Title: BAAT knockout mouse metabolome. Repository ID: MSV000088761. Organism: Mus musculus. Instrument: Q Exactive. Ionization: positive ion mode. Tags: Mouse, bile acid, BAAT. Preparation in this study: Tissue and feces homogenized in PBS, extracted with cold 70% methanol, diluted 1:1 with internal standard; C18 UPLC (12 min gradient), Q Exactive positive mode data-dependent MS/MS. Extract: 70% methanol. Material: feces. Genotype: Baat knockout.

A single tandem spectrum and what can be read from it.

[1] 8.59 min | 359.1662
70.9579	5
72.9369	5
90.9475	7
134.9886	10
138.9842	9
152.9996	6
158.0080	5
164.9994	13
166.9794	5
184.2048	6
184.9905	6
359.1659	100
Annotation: No annotation.
